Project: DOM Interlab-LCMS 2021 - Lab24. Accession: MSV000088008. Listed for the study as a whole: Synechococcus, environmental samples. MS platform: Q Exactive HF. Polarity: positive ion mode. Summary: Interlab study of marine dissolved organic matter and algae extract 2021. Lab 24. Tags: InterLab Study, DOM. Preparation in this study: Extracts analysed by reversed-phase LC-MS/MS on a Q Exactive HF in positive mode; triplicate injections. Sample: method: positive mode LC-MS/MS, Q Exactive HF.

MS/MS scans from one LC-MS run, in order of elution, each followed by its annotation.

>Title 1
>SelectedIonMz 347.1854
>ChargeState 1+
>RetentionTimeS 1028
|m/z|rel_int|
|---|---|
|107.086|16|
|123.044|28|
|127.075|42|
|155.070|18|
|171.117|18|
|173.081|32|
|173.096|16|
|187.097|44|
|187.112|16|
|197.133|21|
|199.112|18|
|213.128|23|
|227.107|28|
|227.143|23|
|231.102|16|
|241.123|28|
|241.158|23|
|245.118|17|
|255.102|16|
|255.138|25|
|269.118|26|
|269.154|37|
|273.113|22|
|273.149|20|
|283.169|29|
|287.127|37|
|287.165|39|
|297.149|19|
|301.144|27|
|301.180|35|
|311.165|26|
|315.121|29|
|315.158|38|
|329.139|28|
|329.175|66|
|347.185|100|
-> Composition C20H27O5+; not identified further.
Peak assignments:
107.086 = C8H11+
123.044 = C7H7O2+
127.075 = C7H11O2+
155.070 = C8H11O3+
171.117 = C13H15+
173.081 = C8H13O4+
173.096 = C12H13O+
187.097 = C9H15O4+
187.112 = C13H15O+
197.133 = C15H17+
199.112 = C14H15O+
213.128 = C15H17O+
227.107 = C15H15O2+
227.143 = C16H19O+
231.102 = C14H15O3+
241.123 = C16H17O2+
241.158 = C17H21O+
245.118 = C15H17O3+
255.138 = C17H19O2+ (loss of C3H8O3)
269.118 = C17H17O3+ (loss of C3H10O2)
269.154 = C18H21O2+ (loss of C2H6O3)
273.113 = C16H17O4+ (loss of C4H10O)
273.149 = C17H21O3+ (loss of C3H6O2)
283.169 = C19H23O2+ (loss of CH2O2 + H2O)
287.127 = C17H19O4+ (loss of C3H8O)
287.165 = C18H23O3+ (loss of C2H4O2)
297.149 = C19H21O3+ (loss of CH6O2)
301.144 = C18H21O4+ (loss of C2H6O)
301.180 = C19H25O3+ (loss of CH2O2)
311.165 = C20H23O3+ (loss of 2 H2O)
329.175 = C20H25O4+ (loss of H2O)
347.185 = precursor

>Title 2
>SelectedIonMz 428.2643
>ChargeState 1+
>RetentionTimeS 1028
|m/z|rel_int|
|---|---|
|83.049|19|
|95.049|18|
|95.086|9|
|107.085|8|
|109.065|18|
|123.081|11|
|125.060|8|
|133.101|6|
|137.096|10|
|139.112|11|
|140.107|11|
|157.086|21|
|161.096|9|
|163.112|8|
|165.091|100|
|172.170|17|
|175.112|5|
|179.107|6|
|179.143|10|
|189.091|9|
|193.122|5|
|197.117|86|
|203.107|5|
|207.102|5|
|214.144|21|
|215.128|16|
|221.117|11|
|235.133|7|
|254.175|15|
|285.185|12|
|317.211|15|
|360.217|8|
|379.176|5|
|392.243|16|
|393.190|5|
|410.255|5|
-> C22H38NO7+; most likely C22H37NO7 as [M+H]+. No structure assigned.
Peak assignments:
83.049 = C5H7O+
95.049 = C6H7O+
95.086 = C7H11+
107.085 = C8H11+
109.065 = C7H9O+
123.081 = C8H11O+
125.060 = C7H9O2+
133.101 = C10H13+
137.096 = C9H13O+
139.112 = C9H15O+
140.107 = C8H14NO+
157.086 = C8H13O3+
161.096 = C11H13O+
163.112 = C11H15O+
165.091 = C10H13O2+
172.170 = C10H22NO+
175.112 = C12H15O+
179.107 = C11H15O2+
179.143 = C12H19O+
189.091 = C12H13O2+
193.122 = C12H17O2+
197.117 = C11H17O3+
203.107 = C13H15O2+
207.102 = C12H15O3+
214.144 = C11H20NO3+
215.128 = C11H19O4+
221.117 = C13H17O3+
235.133 = C14H19O3+
254.175 = C14H24NO3+
285.185 = C19H25O2+
317.211 = C20H29O3+
360.217 = C21H30NO4+ (loss of CH8O3)
392.243 = C22H34NO5+ (loss of 2 H2O)
410.255 = C22H36NO6+ (loss of H2O)

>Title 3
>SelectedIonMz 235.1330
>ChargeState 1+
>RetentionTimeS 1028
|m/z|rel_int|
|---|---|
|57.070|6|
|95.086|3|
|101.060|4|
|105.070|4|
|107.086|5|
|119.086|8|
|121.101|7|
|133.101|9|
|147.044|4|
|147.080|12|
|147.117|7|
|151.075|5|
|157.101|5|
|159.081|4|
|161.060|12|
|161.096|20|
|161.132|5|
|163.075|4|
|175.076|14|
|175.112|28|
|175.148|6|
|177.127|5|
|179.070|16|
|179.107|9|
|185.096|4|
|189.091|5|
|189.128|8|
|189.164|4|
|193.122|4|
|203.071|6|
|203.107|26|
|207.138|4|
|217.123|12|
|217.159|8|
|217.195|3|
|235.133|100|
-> Composition C14H19O3+; not identified further.
Peak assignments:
57.070 = C4H9+
95.086 = C7H11+
101.060 = C5H9O2+
105.070 = C8H9+
107.086 = C8H11+
119.086 = C9H11+
121.101 = C9H13+
133.101 = C10H13+
147.044 = C9H7O2+ (loss of C5H12O)
147.080 = C10H11O+ (loss of C4H8O2)
147.117 = C11H15+ (loss of C3H4O3)
151.075 = C9H11O2+ (loss of C5H8O)
157.101 = C12H13+ (loss of C2H6O3)
159.081 = C11H11O+ (loss of C3H8O2)
161.060 = C10H9O2+ (loss of C4H10O)
161.096 = C11H13O+ (loss of C3H6O2)
161.132 = C12H17+ (loss of C2H2O3)
163.075 = C10H11O2+ (loss of C4H8O)
175.076 = C11H11O2+ (loss of C3H8O)
175.112 = C12H15O+ (loss of C2H4O2)
177.127 = C12H17O+ (loss of C2H2O2)
179.070 = C10H11O3+ (loss of C4H8)
179.107 = C11H15O2+ (loss of C3H4O)
185.096 = C13H13O+ (loss of CH6O2)
189.091 = C12H13O2+ (loss of C2H6O)
189.128 = C13H17O+ (loss of CH2O2)
193.122 = C12H17O2+ (loss of C2H2O)
203.107 = C13H15O2+ (loss of CH4O)
207.138 = C13H19O2+ (loss of CO)
217.123 = C14H17O2+ (loss of H2O)
235.133 = precursor

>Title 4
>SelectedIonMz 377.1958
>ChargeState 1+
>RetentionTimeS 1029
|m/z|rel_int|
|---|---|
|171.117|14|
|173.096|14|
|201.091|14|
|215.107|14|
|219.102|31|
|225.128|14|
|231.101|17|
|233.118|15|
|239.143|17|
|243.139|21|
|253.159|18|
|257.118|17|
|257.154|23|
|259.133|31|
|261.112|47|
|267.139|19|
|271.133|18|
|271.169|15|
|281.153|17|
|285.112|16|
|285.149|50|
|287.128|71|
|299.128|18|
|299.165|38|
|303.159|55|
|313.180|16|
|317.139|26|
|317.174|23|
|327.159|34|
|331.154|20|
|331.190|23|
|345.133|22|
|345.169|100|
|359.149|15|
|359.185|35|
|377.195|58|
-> C21H29O6+; most likely C21H28O6 as [M+H]+. No structure assigned.
Peak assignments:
171.117 = C13H15+
173.096 = C12H13O+
201.091 = C13H13O2+
215.107 = C14H15O2+
219.102 = C13H15O3+
225.128 = C16H17O+
231.101 = C14H15O3+
233.118 = C14H17O3+
239.143 = C17H19O+
243.139 = C16H19O2+
253.159 = C18H21O+
257.118 = C16H17O3+
257.154 = C17H21O2+
259.133 = C16H19O3+
261.112 = C15H17O4+
267.139 = C18H19O2+
271.133 = C17H19O3+
271.169 = C18H23O2+
281.153 = C19H21O2+ (loss of C2H8O4)
285.149 = C18H21O3+ (loss of C3H8O3)
287.128 = C17H19O4+ (loss of C4H10O2)
299.128 = C18H19O4+ (loss of C3H10O2)
299.165 = C19H23O3+ (loss of C2H6O3)
303.159 = C18H23O4+ (loss of C3H6O2)
313.180 = C20H25O3+ (loss of CH2O2 + H2O)
317.139 = C18H21O5+ (loss of C3H8O)
317.174 = C19H25O4+ (loss of C2H4O2)
327.159 = C20H23O4+ (loss of CH6O2)
331.154 = C19H23O5+ (loss of C2H6O)
331.190 = C20H27O4+ (loss of CH2O2)
345.169 = C20H25O5+ (loss of CH4O)
359.185 = C21H27O5+ (loss of H2O)
377.195 = precursor

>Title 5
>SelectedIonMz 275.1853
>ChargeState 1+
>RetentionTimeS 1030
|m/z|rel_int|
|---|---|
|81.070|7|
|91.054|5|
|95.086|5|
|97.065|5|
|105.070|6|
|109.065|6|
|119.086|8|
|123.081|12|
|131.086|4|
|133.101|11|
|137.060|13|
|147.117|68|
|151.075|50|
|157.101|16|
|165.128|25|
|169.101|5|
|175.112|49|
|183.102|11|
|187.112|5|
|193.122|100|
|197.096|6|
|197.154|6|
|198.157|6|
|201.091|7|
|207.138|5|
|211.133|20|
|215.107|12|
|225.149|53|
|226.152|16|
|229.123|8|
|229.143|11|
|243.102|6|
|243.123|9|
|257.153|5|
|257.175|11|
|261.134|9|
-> C14H27O5+; most likely C14H26O5 as [M+H]+. No structure assigned.
Peak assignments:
81.070 = C6H9+
91.054 = C7H7+
95.086 = C7H11+
97.065 = C6H9O+
105.070 = C8H9+
109.065 = C7H9O+
119.086 = C9H11+
123.081 = C8H11O+
131.086 = C10H11+
133.101 = C10H13+
137.060 = C8H9O2+
147.117 = C11H15+
151.075 = C9H11O2+
157.101 = C12H13+
165.128 = C11H17O+
175.112 = C12H15O+
187.112 = C13H15O+ (loss of CH12O4)
193.122 = C12H17O2+ (loss of C2H10O3)
197.154 = C12H21O2+ (loss of C2H6O3)
207.138 = C13H19O2+ (loss of CH8O3)
211.133 = C12H19O3+ (loss of C2H8O2)
225.149 = C13H21O3+ (loss of CH6O2)
229.143 = C12H21O4+ (loss of C2H6O)
257.175 = C14H25O4+ (loss of H2O)

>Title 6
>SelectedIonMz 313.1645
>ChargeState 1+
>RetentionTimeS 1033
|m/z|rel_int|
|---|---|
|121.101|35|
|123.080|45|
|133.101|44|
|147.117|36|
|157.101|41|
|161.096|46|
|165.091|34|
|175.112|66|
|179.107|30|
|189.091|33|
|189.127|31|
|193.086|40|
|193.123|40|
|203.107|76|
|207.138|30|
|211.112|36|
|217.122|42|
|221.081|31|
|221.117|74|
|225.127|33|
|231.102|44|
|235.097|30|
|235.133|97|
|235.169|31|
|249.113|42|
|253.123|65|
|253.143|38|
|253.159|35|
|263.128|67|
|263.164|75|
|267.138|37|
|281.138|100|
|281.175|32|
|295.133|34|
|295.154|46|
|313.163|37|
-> C16H25O6+; most likely C16H24O6 as [M+H]+. No structure assigned.
Peak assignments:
121.101 = C9H13+
123.080 = C8H11O+
133.101 = C10H13+
147.117 = C11H15+
157.101 = C12H13+
161.096 = C11H13O+
165.091 = C10H13O2+
175.112 = C12H15O+
179.107 = C11H15O2+
189.127 = C13H17O+
193.086 = C11H13O3+
193.123 = C12H17O2+
203.107 = C13H15O2+
207.138 = C13H19O2+
211.112 = C15H15O+
217.122 = C14H17O2+ (loss of C2H8O4)
221.117 = C13H17O3+ (loss of C3H8O3)
231.102 = C14H15O3+ (loss of C2H10O3)
235.097 = C13H15O4+ (loss of C3H10O2)
235.133 = C14H19O3+ (loss of C2H6O3)
235.169 = C15H23O2+ (loss of CH2O4)
249.113 = C14H17O4+ (loss of C2H8O2)
253.143 = C14H21O4+ (loss of C2H4O2)
263.128 = C15H19O4+ (loss of CH6O2)
281.138 = C15H21O5+ (loss of CH4O)
295.154 = C16H23O5+ (loss of H2O)
313.163 = precursor

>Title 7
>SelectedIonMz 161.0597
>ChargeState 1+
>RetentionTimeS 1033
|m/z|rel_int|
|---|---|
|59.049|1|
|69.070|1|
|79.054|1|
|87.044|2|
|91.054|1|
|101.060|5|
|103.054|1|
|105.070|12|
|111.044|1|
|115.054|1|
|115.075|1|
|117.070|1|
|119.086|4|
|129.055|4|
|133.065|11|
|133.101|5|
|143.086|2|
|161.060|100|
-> Composition C10H9O2+; not identified further.
Peak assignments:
79.054 = C6H7+ (loss of C4H2O2)
91.054 = C7H7+ (loss of C3H2O2)
103.054 = C8H7+ (loss of C2H2O2)
105.070 = C8H9+ (loss of C2O2)
111.044 = C6H7O2+ (loss of C4H2)
115.054 = C9H7+ (loss of CH2O2)
117.070 = C9H9+ (loss of CO2)
133.065 = C9H9O+ (loss of CO)
161.060 = precursor

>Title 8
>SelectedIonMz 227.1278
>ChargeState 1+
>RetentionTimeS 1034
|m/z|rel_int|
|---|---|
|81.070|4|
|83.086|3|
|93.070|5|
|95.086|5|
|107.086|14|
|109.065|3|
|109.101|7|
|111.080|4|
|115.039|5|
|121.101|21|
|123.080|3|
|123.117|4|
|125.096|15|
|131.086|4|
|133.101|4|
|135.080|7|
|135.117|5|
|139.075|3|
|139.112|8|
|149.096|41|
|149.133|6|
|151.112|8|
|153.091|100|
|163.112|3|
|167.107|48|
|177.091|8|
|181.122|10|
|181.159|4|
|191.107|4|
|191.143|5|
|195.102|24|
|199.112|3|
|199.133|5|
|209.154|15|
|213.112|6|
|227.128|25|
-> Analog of Methyl jasmonate (CCC=CCC1C(=O)CCC1CC(=O)OC); mass difference +1.9793, +O -CH2. (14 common, 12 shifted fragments) So [M+H]+ of C12H18O4. The formula is firmer than the structure.
Peak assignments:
81.070 = C6H9+
83.086 = C6H11+
93.070 = C7H9+
95.086 = C7H11+
107.086 = C8H11+
109.065 = C7H9O+
109.101 = C8H13+
111.080 = C7H11O+
121.101 = C9H13+
123.080 = C8H11O+
123.117 = C9H15+
125.096 = C8H13O+
131.086 = C10H11+ (loss of C2H8O4)
133.101 = C10H13+ (loss of C2H6O4)
135.080 = C9H11O+ (loss of C3H8O3)
149.096 = C10H13O+ (loss of C2H6O3)
149.133 = C11H17+ (loss of CH2O4)
151.112 = C10H15O+ (loss of C2H4O3)
153.091 = C9H13O2+ (loss of C3H6O2)
163.112 = C11H15O+ (loss of CH2O2 + H2O)
167.107 = C10H15O2+ (loss of C2H4O2)
177.091 = C11H13O2+ (loss of CH6O2)
191.107 = C12H15O2+ (loss of 2 H2O)
195.102 = C11H15O3+ (loss of CH4O)
227.128 = precursor

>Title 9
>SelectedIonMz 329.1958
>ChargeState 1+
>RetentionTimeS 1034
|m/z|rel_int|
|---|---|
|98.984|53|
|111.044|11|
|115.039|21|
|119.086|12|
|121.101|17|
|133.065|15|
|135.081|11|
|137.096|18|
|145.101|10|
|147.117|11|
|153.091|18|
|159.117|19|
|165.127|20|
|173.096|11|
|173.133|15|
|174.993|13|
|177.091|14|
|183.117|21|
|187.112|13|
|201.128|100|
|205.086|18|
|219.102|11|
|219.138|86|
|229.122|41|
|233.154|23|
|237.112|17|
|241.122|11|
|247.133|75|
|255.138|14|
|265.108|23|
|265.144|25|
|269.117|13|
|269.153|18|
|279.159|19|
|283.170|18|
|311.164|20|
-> C17H29O6+; most likely C17H28O6 as [M+H]+. No structure assigned.
Peak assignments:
111.044 = C6H7O2+
115.039 = C5H7O3+
119.086 = C9H11+
121.101 = C9H13+
133.065 = C9H9O+
135.081 = C9H11O+
137.096 = C9H13O+
145.101 = C11H13+
147.117 = C11H15+
153.091 = C9H13O2+
159.117 = C12H15+
165.127 = C11H17O+
173.096 = C12H13O+
173.133 = C13H17+
177.091 = C11H13O2+
183.117 = C14H15+
201.128 = C14H17O+
219.138 = C14H19O2+
229.122 = C15H17O2+
233.154 = C15H21O2+ (loss of C2H8O4)
241.122 = C16H17O2+ (loss of CH12O4)
247.133 = C15H19O3+ (loss of C2H10O3)
265.144 = C15H21O4+ (loss of C2H8O2)
279.159 = C16H23O4+ (loss of CH6O2)

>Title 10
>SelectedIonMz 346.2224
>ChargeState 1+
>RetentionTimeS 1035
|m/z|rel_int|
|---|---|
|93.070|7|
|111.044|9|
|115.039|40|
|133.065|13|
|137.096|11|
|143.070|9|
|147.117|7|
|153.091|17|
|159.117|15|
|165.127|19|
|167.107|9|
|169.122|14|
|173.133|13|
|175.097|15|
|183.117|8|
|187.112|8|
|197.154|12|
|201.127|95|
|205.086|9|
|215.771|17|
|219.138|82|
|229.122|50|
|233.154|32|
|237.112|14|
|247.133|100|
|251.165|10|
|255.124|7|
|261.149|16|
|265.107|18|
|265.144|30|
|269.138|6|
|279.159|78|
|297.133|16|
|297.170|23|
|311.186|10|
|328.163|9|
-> C17H32NO6+; most likely C17H28O6 as [M+NH4]+. No structure assigned.
Peak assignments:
93.070 = C7H9+
111.044 = C6H7O2+
115.039 = C5H7O3+
133.065 = C9H9O+
137.096 = C9H13O+
143.070 = C7H11O3+
147.117 = C11H15+
153.091 = C9H13O2+
159.117 = C12H15+
165.127 = C11H17O+
167.107 = C10H15O2+
169.122 = C10H17O2+
173.133 = C13H17+
175.097 = C8H15O4+
183.117 = C14H15+
187.112 = C13H15O+
197.154 = C12H21O2+
201.127 = C14H17O+
219.138 = C14H19O2+
229.122 = C15H17O2+
233.154 = C15H21O2+
247.133 = C15H19O3+ (loss of C2H13NO3)
251.165 = C15H23O3+ (loss of C2H9NO3)
261.149 = C16H21O3+ (loss of CH11NO3)
265.144 = C15H21O4+ (loss of C2H11NO2)
269.138 = C14H21O5+ (loss of C3H11NO)
279.159 = C16H23O4+ (loss of CH9NO2)
297.170 = C16H25O5+ (loss of CH7NO)
311.186 = C17H27O5+ (loss of H2O + NH3)

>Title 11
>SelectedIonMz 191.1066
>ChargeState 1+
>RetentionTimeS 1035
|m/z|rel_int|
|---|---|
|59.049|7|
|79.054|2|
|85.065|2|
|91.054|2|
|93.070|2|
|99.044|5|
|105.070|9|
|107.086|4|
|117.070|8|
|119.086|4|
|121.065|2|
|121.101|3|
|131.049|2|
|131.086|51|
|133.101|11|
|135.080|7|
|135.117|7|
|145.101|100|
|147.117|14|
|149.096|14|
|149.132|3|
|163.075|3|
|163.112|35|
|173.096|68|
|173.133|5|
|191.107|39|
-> Composition C12H15O2+; not identified further.
Peak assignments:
59.049 = C3H7O+
99.044 = C5H7O2+ (loss of C7H8)
105.070 = C8H9+ (loss of C4H6O2)
117.070 = C9H9+ (loss of C3H6O2)
119.086 = C9H11+ (loss of C3H4O2)
131.086 = C10H11+ (loss of C2H4O2)
133.101 = C10H13+ (loss of C2H2O2)
135.080 = C9H11O+ (loss of C3H4O)
135.117 = C10H15+ (loss of C2O2)
145.101 = C11H13+ (loss of CH2O2)
147.117 = C11H15+ (loss of CO2)
149.096 = C10H13O+ (loss of C2H2O)
163.112 = C11H15O+ (loss of CO)
173.096 = C12H13O+ (loss of H2O)
191.107 = precursor

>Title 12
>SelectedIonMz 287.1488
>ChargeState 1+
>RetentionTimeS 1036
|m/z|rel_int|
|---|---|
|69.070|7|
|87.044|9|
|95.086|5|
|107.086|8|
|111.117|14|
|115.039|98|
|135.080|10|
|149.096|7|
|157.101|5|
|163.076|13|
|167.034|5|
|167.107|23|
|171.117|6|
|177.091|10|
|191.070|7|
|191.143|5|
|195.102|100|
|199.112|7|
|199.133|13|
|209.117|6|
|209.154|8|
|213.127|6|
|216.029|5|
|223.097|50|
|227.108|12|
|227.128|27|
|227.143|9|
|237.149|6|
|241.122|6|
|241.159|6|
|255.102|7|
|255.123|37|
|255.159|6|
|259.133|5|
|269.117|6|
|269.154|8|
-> C14H23O6+; most likely C14H22O6 as [M+H]+. No structure assigned.
Peak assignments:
69.070 = C5H9+
87.044 = C4H7O2+
95.086 = C7H11+
107.086 = C8H11+
111.117 = C8H15+
115.039 = C5H7O3+
135.080 = C9H11O+
149.096 = C10H13O+
157.101 = C12H13+
167.107 = C10H15O2+
171.117 = C13H15+
177.091 = C11H13O2+
191.070 = C11H11O3+ (loss of C3H12O3)
191.143 = C13H19O+ (loss of CH4O5)
195.102 = C11H15O3+ (loss of C3H8O3)
199.133 = C11H19O3+ (loss of C3H4O3)
209.117 = C12H17O3+ (loss of C2H6O3)
209.154 = C13H21O2+ (loss of CH2O4)
223.097 = C12H15O4+ (loss of C2H8O2)
227.128 = C12H19O4+ (loss of C2H4O2)
255.123 = C13H19O5+ (loss of CH4O)

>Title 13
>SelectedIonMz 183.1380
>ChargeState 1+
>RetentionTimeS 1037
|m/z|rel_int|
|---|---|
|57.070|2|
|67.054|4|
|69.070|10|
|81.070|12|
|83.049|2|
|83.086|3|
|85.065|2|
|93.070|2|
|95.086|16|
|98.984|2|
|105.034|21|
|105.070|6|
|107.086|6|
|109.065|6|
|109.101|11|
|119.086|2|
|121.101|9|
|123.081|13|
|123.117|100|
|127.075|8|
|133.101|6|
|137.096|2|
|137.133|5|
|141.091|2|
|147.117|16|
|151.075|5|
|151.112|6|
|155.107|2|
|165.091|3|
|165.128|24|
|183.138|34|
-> C11H19O2+; most likely C11H18O2 as [M+H]+. No structure assigned.
Possible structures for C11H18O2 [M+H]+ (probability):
CC1(C)CCCC2(C)OC(=O)CC12 0.09
6-(3-hexenyl)tetrahydro-2H-pyran-2-one, CCC=CCCC1CCCC(=O)O1 0.07
other 0.84
Peak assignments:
67.054 = C5H7+
69.070 = C5H9+
81.070 = C6H9+
95.086 = C7H11+ (loss of C4H8O2)
105.070 = C8H9+ (loss of C3H10O2)
107.086 = C8H11+ (loss of C3H8O2)
109.065 = C7H9O+ (loss of C4H10O)
109.101 = C8H13+ (loss of C3H6O2)
121.101 = C9H13+ (loss of C2H6O2)
123.081 = C8H11O+ (loss of C3H8O)
123.117 = C9H15+ (loss of C2H4O2)
127.075 = C7H11O2+ (loss of C4H8)
133.101 = C10H13+ (loss of CH6O2)
137.133 = C10H17+ (loss of CH2O2)
147.117 = C11H15+ (loss of 2 H2O)
151.112 = C10H15O+ (loss of CH4O)
165.128 = C11H17O+ (loss of H2O)
183.138 = precursor

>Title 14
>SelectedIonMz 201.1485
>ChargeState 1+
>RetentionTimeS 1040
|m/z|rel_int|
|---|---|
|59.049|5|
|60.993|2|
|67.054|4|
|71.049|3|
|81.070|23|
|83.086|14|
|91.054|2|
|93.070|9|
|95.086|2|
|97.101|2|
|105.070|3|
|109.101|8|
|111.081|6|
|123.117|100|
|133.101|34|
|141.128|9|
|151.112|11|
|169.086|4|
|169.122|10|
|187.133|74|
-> C11H21O3+; most likely C11H20O3 as [M+H]+. No structure assigned.
Peak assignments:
59.049 = C3H7O+
67.054 = C5H7+
81.070 = C6H9+
83.086 = C6H11+
93.070 = C7H9+
109.101 = C8H13+ (loss of C3H8O3)
111.081 = C7H11O+ (loss of C4H10O2)
123.117 = C9H15+ (loss of C2H6O3)
133.101 = C10H13+ (loss of CH8O3)
141.128 = C9H17O+ (loss of C2H4O2)
151.112 = C10H15O+ (loss of CH6O2)
169.122 = C10H17O2+ (loss of CH4O)
187.133 = C10H19O3+ (loss of CH2)

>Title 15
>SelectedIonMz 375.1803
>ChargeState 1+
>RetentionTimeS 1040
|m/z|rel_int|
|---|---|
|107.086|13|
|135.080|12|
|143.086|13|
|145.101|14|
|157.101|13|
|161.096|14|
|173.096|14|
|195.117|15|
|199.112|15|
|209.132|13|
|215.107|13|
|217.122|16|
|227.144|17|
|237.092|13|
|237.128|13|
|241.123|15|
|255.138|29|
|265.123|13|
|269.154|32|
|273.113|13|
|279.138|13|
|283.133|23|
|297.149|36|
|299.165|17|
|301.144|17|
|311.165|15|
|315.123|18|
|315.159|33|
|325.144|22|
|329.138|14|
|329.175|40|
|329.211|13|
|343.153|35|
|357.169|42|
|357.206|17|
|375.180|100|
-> Composition C21H27O6+; not identified further.
Peak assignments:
107.086 = C8H11+
135.080 = C9H11O+
143.086 = C11H11+
145.101 = C11H13+
157.101 = C12H13+
161.096 = C11H13O+
173.096 = C12H13O+
195.117 = C15H15+
199.112 = C14H15O+
209.132 = C16H17+
215.107 = C14H15O2+
217.122 = C14H17O2+
227.144 = C16H19O+
237.128 = C17H17O+
241.123 = C16H17O2+
255.138 = C17H19O2+
265.123 = C18H17O2+
269.154 = C18H21O2+
273.113 = C16H17O4+
279.138 = C19H19O2+ (loss of C2H8O4)
283.133 = C18H19O3+ (loss of C3H8O3)
297.149 = C19H21O3+ (loss of C2H6O3)
299.165 = C19H23O3+ (loss of C2H4O3)
301.144 = C18H21O4+ (loss of C3H6O2)
311.165 = C20H23O3+ (loss of CH2O2 + H2O)
315.123 = C18H19O5+ (loss of C3H8O)
315.159 = C19H23O4+ (loss of C2H4O2)
325.144 = C20H21O4+ (loss of CH6O2)
329.138 = C19H21O5+ (loss of C2H6O)
329.175 = C20H25O4+ (loss of CH2O2)
357.169 = C21H25O5+ (loss of H2O)
375.180 = precursor

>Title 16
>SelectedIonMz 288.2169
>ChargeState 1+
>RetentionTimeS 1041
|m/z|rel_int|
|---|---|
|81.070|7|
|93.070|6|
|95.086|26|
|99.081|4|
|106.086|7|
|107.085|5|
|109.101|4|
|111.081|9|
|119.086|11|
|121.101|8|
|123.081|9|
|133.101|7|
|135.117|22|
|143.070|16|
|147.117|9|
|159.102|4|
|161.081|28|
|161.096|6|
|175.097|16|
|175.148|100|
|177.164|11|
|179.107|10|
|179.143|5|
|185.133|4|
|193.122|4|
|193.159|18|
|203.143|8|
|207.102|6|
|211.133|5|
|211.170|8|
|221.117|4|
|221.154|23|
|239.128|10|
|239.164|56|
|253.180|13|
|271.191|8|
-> Composition C15H30NO4+; not identified further.
Peak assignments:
81.070 = C6H9+
93.070 = C7H9+
95.086 = C7H11+
99.081 = C6H11O+
107.085 = C8H11+
111.081 = C7H11O+
119.086 = C9H11+
121.101 = C9H13+
123.081 = C8H11O+
133.101 = C10H13+
135.117 = C10H15+
143.070 = C7H11O3+
147.117 = C11H15+
159.102 = C8H15O3+
161.081 = C7H13O4+
175.097 = C8H15O4+
175.148 = C13H19+
177.164 = C13H21+
179.143 = C12H19O+
185.133 = C14H17+
193.159 = C13H21O+ (loss of C2H9NO3)
203.143 = C14H19O+ (loss of CH11NO3)
211.133 = C12H19O3+ (loss of C3H11NO)
211.170 = C13H23O2+ (loss of C2H7NO2)
221.154 = C14H21O2+ (loss of CH9NO2)
239.164 = C14H23O3+ (loss of CH7NO)
253.180 = C15H25O3+ (loss of H2O + NH3)
271.191 = C15H27O4+ (loss of NH3)

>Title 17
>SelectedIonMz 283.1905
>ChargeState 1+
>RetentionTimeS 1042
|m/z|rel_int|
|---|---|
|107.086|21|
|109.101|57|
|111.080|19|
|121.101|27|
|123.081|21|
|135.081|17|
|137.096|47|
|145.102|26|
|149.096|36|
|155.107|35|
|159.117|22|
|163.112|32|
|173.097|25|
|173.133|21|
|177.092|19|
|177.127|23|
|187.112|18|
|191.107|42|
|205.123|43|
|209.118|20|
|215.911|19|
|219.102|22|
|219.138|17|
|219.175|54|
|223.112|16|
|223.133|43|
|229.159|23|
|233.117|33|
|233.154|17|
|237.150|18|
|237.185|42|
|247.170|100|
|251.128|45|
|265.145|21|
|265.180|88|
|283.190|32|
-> Composition C16H27O4+; not identified further.
Peak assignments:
107.086 = C8H11+
109.101 = C8H13+
111.080 = C7H11O+
121.101 = C9H13+
123.081 = C8H11O+
135.081 = C9H11O+
137.096 = C9H13O+
145.102 = C11H13+
149.096 = C10H13O+
155.107 = C9H15O2+
163.112 = C11H15O+
173.133 = C13H17+
177.127 = C12H17O+
187.112 = C13H15O+ (loss of C3H12O3)
205.123 = C13H17O2+ (loss of C3H10O2)
209.118 = C12H17O3+ (loss of C4H10O)
219.138 = C14H19O2+ (loss of C2H8O2)
219.175 = C15H23O+ (loss of CH2O2 + H2O)
223.133 = C13H19O3+ (loss of C3H8O)
229.159 = C16H21O+ (loss of 3 H2O)
233.154 = C15H21O2+ (loss of CH6O2)
237.150 = C14H21O3+ (loss of C2H6O)
237.185 = C15H25O2+ (loss of CH2O2)
247.170 = C16H23O2+ (loss of 2 H2O)
265.180 = C16H25O3+ (loss of H2O)
283.190 = precursor

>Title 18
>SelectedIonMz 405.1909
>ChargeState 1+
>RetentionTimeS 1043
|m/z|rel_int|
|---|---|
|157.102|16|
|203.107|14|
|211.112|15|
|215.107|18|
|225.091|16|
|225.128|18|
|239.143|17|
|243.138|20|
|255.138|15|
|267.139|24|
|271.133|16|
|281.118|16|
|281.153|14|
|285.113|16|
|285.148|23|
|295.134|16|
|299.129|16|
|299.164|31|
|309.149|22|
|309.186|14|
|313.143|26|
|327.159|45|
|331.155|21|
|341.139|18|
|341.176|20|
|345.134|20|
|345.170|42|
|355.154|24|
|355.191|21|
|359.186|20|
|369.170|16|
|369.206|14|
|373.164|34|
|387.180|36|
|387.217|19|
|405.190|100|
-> C22H29O7+; most likely C22H28O7 as [M+H]+. No structure assigned.
Peak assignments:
157.102 = C12H13+
203.107 = C13H15O2+
211.112 = C15H15O+
215.107 = C14H15O2+
225.091 = C15H13O2+
225.128 = C16H17O+
239.143 = C17H19O+
243.138 = C16H19O2+
255.138 = C17H19O2+
267.139 = C18H19O2+
271.133 = C17H19O3+
281.153 = C19H21O2+
285.113 = C17H17O4+
285.148 = C18H21O3+
295.134 = C19H19O3+
299.129 = C18H19O4+
299.164 = C19H23O3+
309.149 = C20H21O3+ (loss of C2H8O4)
309.186 = C21H25O2+ (loss of CH4O5)
313.143 = C19H21O4+ (loss of C3H8O3)
327.159 = C20H23O4+ (loss of C2H6O3)
331.155 = C19H23O5+ (loss of C3H6O2)
341.139 = C20H21O5+ (loss of C2H8O2)
341.176 = C21H25O4+ (loss of CH2O2 + H2O)
345.134 = C19H21O6+ (loss of C3H8O)
345.170 = C20H25O5+ (loss of C2H4O2)
355.154 = C21H23O5+ (loss of CH6O2)
359.186 = C21H27O5+ (loss of CH2O2)
369.170 = C22H25O5+ (loss of 2 H2O)
373.164 = C21H25O6+ (loss of CH4O)
387.180 = C22H27O6+ (loss of H2O)
405.190 = precursor
